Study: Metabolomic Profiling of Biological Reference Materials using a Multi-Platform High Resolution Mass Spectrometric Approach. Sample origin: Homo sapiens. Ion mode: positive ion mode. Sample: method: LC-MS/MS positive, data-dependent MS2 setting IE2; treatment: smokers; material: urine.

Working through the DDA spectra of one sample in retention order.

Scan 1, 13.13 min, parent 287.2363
mz 81.0698, intensity 15, ion C6H9+; mz 95.0852, intensity 15, ion C7H11+; mz 121.1009, intensity 16, ion C9H13+; mz 213.1634, intensity 15, ion C16H21+ (C4H10O lost); mz 241.1948, intensity 13, ion C18H25+ (C2H6O lost); mz 246.1095, intensity 27; mz 269.1532, intensity 13; mz 269.1895, intensity 17; mz 269.2258, intensity 41, ion C20H29+ (H2O lost); mz 287.2363, intensity 100, ion C20H31O+ (precursor)
Annotation: Composition C20H31O+; not identified further.

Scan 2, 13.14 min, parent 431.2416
mz 98.9841, intensity 5; mz 145.1009, intensity 5, ion C11H13+; mz 147.1165, intensity 6, ion C11H15+; mz 159.1166, intensity 6, ion C12H15+; mz 161.1322, intensity 14, ion C12H17+; mz 255.1356, intensity 14; mz 255.2102, intensity 100, ion C19H27+; mz 273.2201, intensity 6, ion C19H29O+; mz 413.3055, intensity 7; mz 431.2399, intensity 31, ion C25H35O6+ (precursor)
Annotation: Composition C25H35O6+; not identified further.
Chance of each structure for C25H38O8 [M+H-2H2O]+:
  Androsterone glucuronide, CC12CCC3C(CCC4CC(OC5OC(C(=O)O)C(O)C(O)C5O)CCC43C)C1CCC2=O: 30%
  something else: 70%

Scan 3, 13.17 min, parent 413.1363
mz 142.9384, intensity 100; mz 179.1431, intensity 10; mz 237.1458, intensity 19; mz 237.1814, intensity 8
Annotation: Not annotated.

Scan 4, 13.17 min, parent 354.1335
mz 92.0809, intensity 2; mz 126.9819, intensity 2, ion C3H4NaO2S+; mz 152.0313, intensity 6, ion C5H7NNaO3+; mz 184.0049, intensity 2; mz 186.0194, intensity 31, ion C5H9NNaO3S+; mz 262.1482, intensity 2; mz 266.1172, intensity 5, ion C12H21NNaO2S+ (C3H4O3 lost); mz 274.1442, intensity 11; mz 316.1272, intensity 2; mz 354.1338, intensity 100, ion C15H25NNaO5S+ (precursor)
Annotation: Ion C15H25NNaO5S+, likely [M+Na]+ of C15H25NO5S; structure open.

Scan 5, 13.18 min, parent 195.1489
mz 61.0398, intensity 18; mz 93.0698, intensity 11, ion C7H9+; mz 107.0854, intensity 6, ion C8H11+ (C3H8N2O lost); mz 135.1166, intensity 100, ion C10H15+ (CH4N2O lost); mz 149.1322, intensity 5; mz 152.1433, intensity 8, ion C10H18N+ (HNCO lost); mz 177.1266, intensity 8; mz 195.1494, intensity 88, ion C11H19N2O+ (precursor)
Annotation: Composition C11H19N2O+; not identified further.

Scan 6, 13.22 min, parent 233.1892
mz 145.1012, intensity 4, ion C11H13+ (C5H12O lost); mz 173.0959, intensity 4; mz 173.1317, intensity 3, ion C13H17+ (C3H8O lost); mz 187.1114, intensity 3; mz 187.1474, intensity 4, ion C14H19+ (C2H6O lost); mz 205.1582, intensity 5, ion C14H21O+ (C2H4 lost); mz 215.1057, intensity 4; mz 215.1423, intensity 4; mz 215.1790, intensity 5, ion C16H23+ (H2O lost); mz 233.1891, intensity 100, ion C16H25O+ (precursor)
Annotation: Composition C16H25O+; not identified further.

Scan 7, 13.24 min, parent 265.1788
mz 95.0853, intensity 13, ion C7H11+; mz 119.0493, intensity 13, ion C8H7O+; mz 130.0498, intensity 26; mz 149.0960, intensity 13, ion C10H13O+; mz 201.1628, intensity 10, ion C15H21+ (CH2O2 + H2O lost); mz 205.0852, intensity 11; mz 219.1729, intensity 22; mz 229.1585, intensity 10, ion C16H21O+ (2 H2O lost); mz 247.1693, intensity 40, ion C16H23O2+ (H2O lost); mz 265.1786, intensity 100, ion C16H25O3+ (precursor)
Annotation: Composition C16H25O3+; not identified further.

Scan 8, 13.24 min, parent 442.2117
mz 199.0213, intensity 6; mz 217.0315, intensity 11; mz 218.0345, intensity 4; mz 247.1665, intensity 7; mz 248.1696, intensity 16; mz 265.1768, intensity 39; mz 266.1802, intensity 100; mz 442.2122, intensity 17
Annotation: No confident match or formula.

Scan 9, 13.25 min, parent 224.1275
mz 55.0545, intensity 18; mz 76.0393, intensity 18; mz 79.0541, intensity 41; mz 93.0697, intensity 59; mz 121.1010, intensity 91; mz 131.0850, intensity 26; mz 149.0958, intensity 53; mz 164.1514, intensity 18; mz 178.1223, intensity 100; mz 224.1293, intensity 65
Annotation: Unassigned.

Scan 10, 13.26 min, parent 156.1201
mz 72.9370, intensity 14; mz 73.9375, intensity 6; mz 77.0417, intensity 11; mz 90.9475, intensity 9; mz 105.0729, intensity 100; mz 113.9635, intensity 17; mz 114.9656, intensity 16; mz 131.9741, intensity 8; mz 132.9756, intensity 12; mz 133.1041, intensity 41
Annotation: No confident match or formula.

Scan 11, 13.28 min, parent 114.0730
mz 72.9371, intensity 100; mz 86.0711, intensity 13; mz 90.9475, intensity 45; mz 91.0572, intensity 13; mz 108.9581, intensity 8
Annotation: Unknown.

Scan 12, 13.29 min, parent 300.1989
mz 81.0699, intensity 19, ion C6H9+; mz 86.0963, intensity 15, ion C5H12N+; mz 93.0697, intensity 19, ion C7H9+; mz 107.0853, intensity 17, ion C8H11+; mz 123.1165, intensity 14, ion C9H15+; mz 130.0499, intensity 16; mz 139.0754, intensity 17, ion C8H11O2+; mz 163.1478, intensity 100, ion C12H19+; mz 205.1587, intensity 15, ion C14H21O+ (C2H9NOS lost); mz 283.1720, intensity 42, ion C16H27O2S+ (NH3 lost)
Annotation: Composition C16H30NO2S+; not identified further.
